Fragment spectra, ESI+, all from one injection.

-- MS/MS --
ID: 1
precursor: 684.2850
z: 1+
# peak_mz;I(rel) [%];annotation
475.197;24;C25H31O9+
457.185;35;C25H29O8+
439.175;40;
331.154;100;C19H23O5+
313.143;61;C19H21O4+
287.127;16;C17H19O4+
285.112;13;C17H17O4+
189.091;14;C12H13O2+
151.075;17;C9H11O2+
127.039;14;C6H7O3+
Result: Likely formula C32H42O15 ([M+NH4]+, ion C32H46NO15+). Estimated probability 0.99. Retention time: 5.2 min.

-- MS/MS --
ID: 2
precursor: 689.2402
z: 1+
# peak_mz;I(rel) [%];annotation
689.240;100;precursor
627.242;4;C31H40NaO12+ (loss of CH2O3)
593.213;3;
527.189;55;C26H32NaO10+
509.179;4;C26H30NaO9+
465.188;45;C25H30NaO7+
375.197;3;C25H27O3+
203.053;7;C6H12NaO6+
155.073;3;
134.886;3;
Result: Likely formula C32H42O15 ([M+Na]+, ion C32H42NaO15+). Estimated probability 0.99. Retention time: 5.2 min.

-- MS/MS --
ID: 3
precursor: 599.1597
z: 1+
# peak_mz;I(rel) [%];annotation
425.086;39;
411.091;54;C18H19O11+
395.077;43;
393.081;72;C18H17O10+
375.070;39;C18H15O9+
363.071;39;C17H15O9+
315.049;37;C16H11O7+
309.060;47;C14H13O8+
291.049;37;C14H11O7+
137.023;100;C7H5O3+
Result: Likely formula C26H30O16 ([M+H]+, ion C26H31O16+). Estimated probability 0.98. Retention time: 3.5 min.

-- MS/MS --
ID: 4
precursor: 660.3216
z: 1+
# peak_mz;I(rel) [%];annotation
253.069;8;
235.059;11;C12H11O5+
229.179;14;C13H25O3+
217.049;14;C12H9O4+
211.169;50;C13H23O2+
193.159;14;C13H21O+
153.127;6;C10H17O+
121.028;8;C7H5O2+
99.081;22;C6H11O+
97.029;100;C5H5O2+
Result: Likely formula C31H46O14 ([M+NH4]+, ion C31H50NO14+). Estimated probability 0.99. Retention time: 4.7 min.
Possible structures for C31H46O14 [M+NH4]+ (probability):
  10% CC(O)C=CC1(O)C(C)CC(OC2OC(CO)C(O)C(O)C2OC2OCC(O)(COC(=O)c3ccc(O)cc3)C2O)CC1(C)C
  3% CC(CCC1(O)C(C)CC(=O)CC1(C)C)OC1OC(COC2OCC(O)(COC(=O)c3ccc(O)cc3)C2O)C(O)C(O)C1O (in silico)
  87% something else

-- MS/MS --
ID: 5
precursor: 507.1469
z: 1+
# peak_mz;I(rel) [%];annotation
507.146;100;precursor
423.093;3;C19H19O11+ (loss of C3H9NaO)
372.046;2;
334.737;7;
327.083;28;C16H16NaO6+
297.040;3;
230.013;2;
203.052;18;C6H12NaO6+
83.989;2;
82.938;2;
Result: Likely formula C22H28O12 ([M+Na]+, ion C22H28NaO12+). Estimated probability 0.94. Retention time: 3.3 min.
Possible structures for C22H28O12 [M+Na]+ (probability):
  8% O=C(OC1CC(O)(CO)C2C(OC3OC(CO)C(O)C(O)C3O)OC=CC12)c1ccc(O)cc1
  4% 3,4-Dihydrocatalposide, O=C(OC1C2CCOC(OC3OC(CO)C(O)C(O)C3O)C2C2(CO)OC12)c1ccc(O)cc1
  88% something else

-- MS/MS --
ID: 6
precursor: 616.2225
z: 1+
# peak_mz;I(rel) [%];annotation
287.091;30;C16H15O5+
269.080;48;C16H13O4+
149.059;100;C9H9O2+
131.049;63;C9H7O+
121.065;56;C8H9O+
121.028;24;C7H5O2+
115.039;9;C5H7O3+
103.054;35;C8H7+
97.029;9;C5H5O2+
93.070;8;C7H9+
Result: Likely formula C27H34O15 ([M+NH4]+, ion C27H38NO15+). Estimated probability 0.99. Retention time: 4.1 min.

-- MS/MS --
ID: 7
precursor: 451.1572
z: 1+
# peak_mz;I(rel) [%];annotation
451.157;100;precursor
323.073;24;C13H16NaO8+
305.063;13;C13H14NaO7+
263.053;2;C11H12NaO6+
203.032;1;C9H8NaO4+
169.083;3;C7H14NaO3+
Result: Likely formula C20H28O10 ([M+Na]+, ion C20H28NaO10+). Estimated probability 0.91. Retention time: 5.3 min.

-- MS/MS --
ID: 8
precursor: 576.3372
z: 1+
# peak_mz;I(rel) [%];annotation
523.291;24;C28H43O9+ (loss of 2 H2O + NH3)
481.277;14;C26H41O8+ (loss of C2H9NO3)
463.268;86;C26H39O7+
445.258;17;C26H37O6+
396.273;23;C22H38NO5+
319.226;100;C20H31O3+
301.216;52;C20H29O2+
109.102;10;C8H13+
95.086;19;C7H11+
81.070;13;C6H9+
Result: Composition C28H50NO11+; not identified further. Estimated probability 0.97. Retention time: 7.4 min.

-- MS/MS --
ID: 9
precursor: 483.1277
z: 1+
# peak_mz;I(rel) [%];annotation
483.128;7;precursor
319.081;23;C16H15O7+
303.086;12;C16H15O6+
163.039;77;C9H7O3+
147.044;100;C9H7O2+
Result: Composition C25H23O10+; not identified further. Estimated probability 1.00. Retention time: 5.2 min.

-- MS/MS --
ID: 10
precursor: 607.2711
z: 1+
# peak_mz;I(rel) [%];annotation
607.271;100;precursor
589.261;3;C29H42NaO11+ (loss of H2O)
563.281;52;C28H44NaO10+ (loss of CO2)
545.271;4;C28H42NaO9+ (loss of CH2O3)
521.271;34;C26H42NaO9+ (loss of C3H2O3)
503.261;2;
359.218;3;C20H32NaO4+
341.208;3;C20H30NaO3+
289.052;2;
Result: Likely formula C29H44O12 ([M+Na]+, ion C29H44NaO12+). Estimated probability 0.96. Retention time: 6.1 min.

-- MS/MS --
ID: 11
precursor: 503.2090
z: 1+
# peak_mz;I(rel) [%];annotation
503.210;58;precursor
471.183;100;C20H32NaO11+ (loss of CH4O)
335.096;16;
334.729;5;
334.695;5;
334.660;7;
333.079;19;C11H18NaO10+
317.083;6;C11H18NaO9+
171.026;5;C5H8NaO5+
141.051;5;C5H10NaO3+
Result: Likely formula C21H36O12 ([M+Na]+, ion C21H36NaO12+). Estimated probability 0.97. Retention time: 4.3 min.

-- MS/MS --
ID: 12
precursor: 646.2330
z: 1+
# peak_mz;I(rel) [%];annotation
287.091;28;C16H15O5+
269.080;62;C16H13O4+
163.060;19;C6H11O5+
149.060;100;C9H9O2+
145.049;16;C6H9O4+
131.049;81;C9H7O+
127.039;13;C6H7O3+
121.065;63;C8H9O+
121.028;23;C7H5O2+
103.054;34;C8H7+
Result: Likely formula C28H36O16 ([M+NH4]+, ion C28H40NO16+). Estimated probability 0.99. Retention time: 3.9 min.
Possible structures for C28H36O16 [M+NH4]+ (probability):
  7% O=C(OCC1=CC(OC2OC(CO)C(O)C(O)C2O)C2C=COC(OC3OC(CO)C(O)C(O)C3O)C12)c1ccc(O)cc1 (in silico)
  3% O=C(OCC1=CC(O)C2C=COC(OC3OC(COC4OC(CO)C(O)C(O)C4O)C(O)C(O)C3O)C12)c1ccc(O)cc1 (in silico)
  90% something else

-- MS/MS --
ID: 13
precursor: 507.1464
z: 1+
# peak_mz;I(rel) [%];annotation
507.147;100;precursor
489.137;3;C22H26NaO11+ (loss of H2O)
447.124;1;
369.116;1;
334.683;2;
327.083;30;C16H16NaO6+
297.038;1;
203.052;16;C6H12NaO6+
Result: Likely formula C22H28O12 ([M+Na]+, ion C22H28NaO12+). Estimated probability 0.99. Retention time: 3.7 min.
Possible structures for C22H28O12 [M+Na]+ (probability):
  8% O=C(OC1CC(O)(CO)C2C(OC3OC(CO)C(O)C(O)C3O)OC=CC12)c1ccc(O)cc1
  4% 3,4-Dihydrocatalposide, O=C(OC1C2CCOC(OC3OC(CO)C(O)C(O)C3O)C2C2(CO)OC12)c1ccc(O)cc1
  88% something else

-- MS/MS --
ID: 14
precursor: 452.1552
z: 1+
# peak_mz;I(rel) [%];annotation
452.154;49;precursor
434.144;7;C21H24NO9+ (loss of H2O)
314.138;7;C18H20NO4+
283.080;14;C13H15O7+
265.069;7;
170.081;26;C8H12NO3+
152.070;51;C8H10NO2+
136.075;5;C8H10NO+
127.039;9;C6H7O3+
121.028;100;C7H5O2+
Result: Composition C21H26NO10+; not identified further. Class: Pyridines and derivatives. Estimated probability 0.98. Retention time: 1.9 min.

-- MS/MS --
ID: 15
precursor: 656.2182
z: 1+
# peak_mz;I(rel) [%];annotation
531.133;5;C22H27O15+
345.080;4;
334.811;3;
334.770;5;
283.080;7;C13H15O7+
265.070;34;C13H13O6+
247.060;38;C13H11O5+
181.049;13;C9H9O4+
151.039;57;C8H7O3+
97.029;100;C5H5O2+
Result: Likely formula C29H34O16 ([M+NH4]+, ion C29H38NO16+). Class: Tannins. Estimated probability 0.93. Retention time: 5.5 min.

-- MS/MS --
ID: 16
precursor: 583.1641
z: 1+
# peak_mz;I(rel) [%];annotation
411.091;44;C18H19O11+
409.091;31;
393.081;61;C18H17O10+
379.080;43;
375.070;36;C18H15O9+
363.070;43;C17H15O9+
345.060;33;C17H13O8+
309.060;36;C14H13O8+
163.039;41;C9H7O3+
121.028;100;C7H5O2+
Result: Likely formula C26H30O15 ([M+H]+, ion C26H31O15+). Estimated probability 0.99. Retention time: 3.7 min.
Possible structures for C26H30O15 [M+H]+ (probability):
  13% O=C(CC(=O)c1c(O)c(C2OCC(O)C(O)C2O)c(O)c(C2OC(CO)C(O)C(O)C2O)c1O)c1ccc(O)cc1
  87% something else

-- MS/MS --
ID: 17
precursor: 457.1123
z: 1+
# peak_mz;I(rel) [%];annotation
457.113;4;precursor
319.081;9;C16H15O7+
277.070;29;C14H13O6+
163.039;100;C9H7O3+
139.039;3;
121.028;36;C7H5O2+
Result: Composition C23H21O10+; not identified further. Estimated probability 0.99. Retention time: 5.0 min.
Possible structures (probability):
  30% O=C(C=Cc1ccc(O)c(O)c1)OC1CC(O)(C(=O)O)CC(O)C1OC(=O)c1ccc(O)cc1 as [M+H-H2O]+
  4% O=C(C=Cc1ccc(O)c(O)c1)OC1CC(C(=O)O)=CC(OC(=O)c2ccc(O)cc2)C1O as [M+H]+ (in silico)
  66% something else

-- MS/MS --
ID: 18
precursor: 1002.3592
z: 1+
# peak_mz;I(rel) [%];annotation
313.106;9;C18H17O5+
295.094;7;
267.101;6;C17H15O3+
165.054;10;C9H9O3+
149.059;84;C9H9O2+
147.044;31;C9H7O2+
131.049;100;C9H7O+
121.065;47;C8H9O+
103.054;13;C8H7+
93.070;8;C7H9+
Result: Likely formula C48H56O22 ([M+NH4]+, ion C48H60NO22+). Estimated probability 0.93. Retention time: 4.2 min.

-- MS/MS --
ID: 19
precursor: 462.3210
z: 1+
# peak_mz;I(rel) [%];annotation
462.321;100;precursor
402.300;16;C25H40NO3+ (loss of C2H4O2)
384.287;9;
334.887;4;
245.190;15;C17H25O+
243.210;4;
227.178;6;C17H23+
212.128;9;C11H18NO3+
184.097;6;C9H14NO3+
158.117;4;C8H16NO2+
Result: Composition C27H44NO5+; not identified further. Estimated probability 0.95. Retention time: 6.8 min.

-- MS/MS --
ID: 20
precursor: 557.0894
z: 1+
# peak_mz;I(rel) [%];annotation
557.090;100;precursor
513.100;28;C23H22NaO12+ (loss of CO2)
471.088;9;C21H20NaO11+ (loss of C3H2O3)
309.038;32;
308.029;7;C15H9NaO6+•
271.042;21;C9H12NaO8+
227.051;6;
163.039;5;C9H7O3+
151.039;5;C8H7O3+
142.180;5;
Result: Likely formula C24H22O14 ([M+Na]+, ion C24H22NaO14+). Class: Flavonoids. Estimated probability 0.98. Retention time: 5.0 min.
Possible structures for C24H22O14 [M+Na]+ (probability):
  49% UNII-Y21Y84KXUM, O=C(O)CC(=O)OCC1OC(Oc2c(-c3ccc(O)cc3)oc3cc(O)cc(O)c3c2=O)C(O)C(O)C1O
  13% O=C(O)CC(=O)OC1C(O)C(CO)OC(Oc2c(-c3ccc(O)cc3)oc3cc(O)cc(O)c3c2=O)C1O
  11% O=C(O)CC(=O)OC1C(CO)OC(Oc2c(-c3ccc(O)cc3)oc3cc(O)cc(O)c3c2=O)C(O)C1O
  27% something else

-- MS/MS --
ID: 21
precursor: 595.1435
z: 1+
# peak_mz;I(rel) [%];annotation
433.112;27;C21H21O10+
415.102;22;C21H19O9+
397.091;16;C21H17O8+
379.081;17;C21H15O7+
367.080;20;C20H15O7+
337.070;24;C19H13O6+
313.070;41;C17H13O6+
295.059;30;C17H11O5+
283.059;22;C16H11O5+
163.039;100;C9H7O3+
Result: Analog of Vitexin 2''-O-p-coumarate (O=C(C=Cc1ccc(O)cc1)OC1C(c2c(O)cc(O)c3c(=O)cc(-c4ccc(O)cc4)oc23)OC(CO)C(O)C1O); mass difference +15.9949, +O. Formula C30H26O13, [M+H]+. Likely change: an extra oxygen (hydroxylated or oxidized form). Treat the relationship as a lead only. Retention time: 5.1 min.

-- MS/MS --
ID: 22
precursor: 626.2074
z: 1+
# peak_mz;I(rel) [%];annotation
501.124;3;
345.081;2;
253.070;8;C12H13O6+
235.060;6;C12H11O5+
217.049;17;C12H9O4+
151.039;3;
121.028;19;C7H5O2+
97.029;100;C5H5O2+
Result: Likely formula C28H32O15 ([M+NH4]+, ion C28H36NO15+). Estimated probability 0.99. Retention time: 5.4 min.
Possible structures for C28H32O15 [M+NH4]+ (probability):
  15% O=C(O)CC(=O)OCC1OC(OCc2ccccc2)C(OC2OCC(O)(COC(=O)c3ccc(O)cc3)C2O)C(O)C1O (in silico)
  85% something else

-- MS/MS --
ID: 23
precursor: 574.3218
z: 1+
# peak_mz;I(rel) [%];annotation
317.211;29;C20H29O3+
299.200;100;C20H27O2+
257.153;9;C17H21O2+
229.122;38;C15H17O2+
217.122;10;C14H17O2+
215.106;33;C14H15O2+
193.122;29;C12H17O2+
149.133;11;C11H17+
133.101;11;C10H13+
119.086;51;C9H11+
Result: Likely formula C28H44O11 ([M+NH4]+, ion C28H48NO11+). Estimated probability 0.99. Retention time: 5.4 min.
Possible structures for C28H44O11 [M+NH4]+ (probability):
  12% CC(=O)OC1CC(C)C(O)(CCC2=CCOC2=O)C2(C)CCC(OC3OC(CO)C(O)C(O)C3O)C(C)(C)C12
  88% something else

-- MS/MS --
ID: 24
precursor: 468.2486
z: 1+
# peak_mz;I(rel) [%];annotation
468.249;100;precursor
451.222;29;C26H31N2O5+ (loss of NH3)
322.212;23;C17H28N3O3+
292.201;22;C16H26N3O2+
275.175;5;C16H23N2O2+
248.128;7;C14H18NO3+
234.112;19;C13H16NO3+
204.102;48;C12H14NO2+
177.054;28;C10H9O3+
147.044;12;C9H7O2+
Result: Composition C26H34N3O5+; not identified further. Estimated probability 1.00. Retention time: 4.4 min.

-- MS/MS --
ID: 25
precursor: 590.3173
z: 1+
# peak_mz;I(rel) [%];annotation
477.247;18;C26H37O8+
459.237;6;C26H35O7+
410.253;9;C22H36NO6+
333.205;100;C20H29O4+
315.195;37;C20H27O3+
297.184;10;C20H25O2+
289.180;6;C18H25O3+
271.169;5;C18H23O2+
127.039;9;C6H7O3+
85.029;5;C4H5O2+
Result: Likely formula C28H44O12 ([M+NH4]+, ion C28H48NO12+). Estimated probability 0.93. Retention time: 6.0 min.

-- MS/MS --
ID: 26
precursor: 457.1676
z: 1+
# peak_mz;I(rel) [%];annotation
457.167;49;precursor
425.141;100;C18H26NaO10+ (loss of CH4O)
381.152;6;C17H26NaO8+ (loss of C2H4O3)
289.052;18;C9H14NaO9+
287.037;23;C9H12NaO9+
271.042;11;C9H12NaO8+
243.047;7;C8H12NaO7+
182.018;4;
141.052;5;C5H10NaO3+
127.000;3;
Result: Likely formula C19H30O11 ([M+Na]+, ion C19H30NaO11+). Estimated probability 0.99. Retention time: 4.8 min.

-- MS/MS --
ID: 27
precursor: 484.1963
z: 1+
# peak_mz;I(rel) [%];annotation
484.196;70;precursor
408.142;4;
346.164;100;C19H24NO5+
328.154;11;C19H22NO4+
314.138;56;C18H20NO4+
302.138;5;C17H20NO4+
296.127;4;C18H18NO3+
270.112;14;C16H16NO3+
149.059;4;
121.028;4;
Result: Ion formula probably C26H30NO8+. Estimated probability 0.66. Retention time: 3.9 min.

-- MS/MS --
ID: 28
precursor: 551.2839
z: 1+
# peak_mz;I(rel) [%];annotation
551.282;12;precursor
303.231;17;C20H31O2+
285.221;100;C20H29O+
283.204;11;
267.211;13;C20H27+
217.195;11;C16H25+
191.179;12;C14H23+
189.164;27;C14H21+
184.073;18;C9H12O4+•
167.106;11;C10H15O2+
Result: Composition C29H43O10+; not identified further. Estimated probability 0.98. Retention time: 6.6 min.

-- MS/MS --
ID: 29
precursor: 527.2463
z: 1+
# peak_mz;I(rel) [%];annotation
527.246;100;precursor
509.235;39;C24H38NaO10+ (loss of H2O)
483.256;35;C23H40NaO9+ (loss of CO2)
465.245;10;C23H38NaO8+ (loss of CH2O3)
441.247;6;C21H38NaO8+ (loss of C3H2O3)
289.052;9;C9H14NaO9+
279.192;6;C15H28NaO3+
261.182;2;C15H26NaO2+
245.063;5;C8H14NaO7+
177.054;4;C10H9O3+
Result: Likely formula C24H40O11 ([M+Na]+, ion C24H40NaO11+). Estimated probability 0.73. Retention time: 5.4 min.

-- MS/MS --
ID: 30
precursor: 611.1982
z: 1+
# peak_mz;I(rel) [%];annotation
287.054;33;C15H11O6+
269.079;36;
163.060;21;C6H11O5+
149.060;100;C9H9O2+
131.049;98;C9H7O+
121.065;96;C8H9O+
121.029;39;C7H5O2+
103.054;43;C8H7+
93.070;17;C7H9+
85.029;17;C4H5O2+
Result: Composition C28H35O15+; not identified further. Estimated probability 1.00. Retention time: 4.0 min.

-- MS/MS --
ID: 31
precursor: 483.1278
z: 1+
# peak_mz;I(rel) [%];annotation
483.129;7;precursor
319.080;27;C16H15O7+
303.085;11;C16H15O6+
163.039;70;C9H7O3+
147.044;100;C9H7O2+
Result: Composition C25H23O10+; not identified further. Estimated probability 1.00. Retention time: 4.5 min.

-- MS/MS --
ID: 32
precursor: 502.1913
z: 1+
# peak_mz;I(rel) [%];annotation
287.091;19;
191.054;30;C7H11O6+
173.044;13;C7H9O5+
149.059;100;C9H9O2+
145.050;10;C6H9O4+
131.049;7;C9H7O+
127.039;14;C6H7O3+
121.065;53;C8H9O+
121.028;61;C7H5O2+
93.070;10;C7H9+
Result: Likely formula C22H28O12 ([M+NH4]+, ion C22H32NO12+). Estimated probability 0.98. Retention time: 3.7 min.
Possible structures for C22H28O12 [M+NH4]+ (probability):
  6% O=C(OC1CC(O)(CO)C2C(OC3OC(CO)C(O)C(O)C3O)OC=CC12)c1ccc(O)cc1
  4% 3,4-Dihydrocatalposide, O=C(OC1C2CCOC(OC3OC(CO)C(O)C(O)C3O)C2C2(CO)OC12)c1ccc(O)cc1
  90% something else

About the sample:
Sample origin: Vitex agnus-castus
Instrument: Orbitrap Fusion
This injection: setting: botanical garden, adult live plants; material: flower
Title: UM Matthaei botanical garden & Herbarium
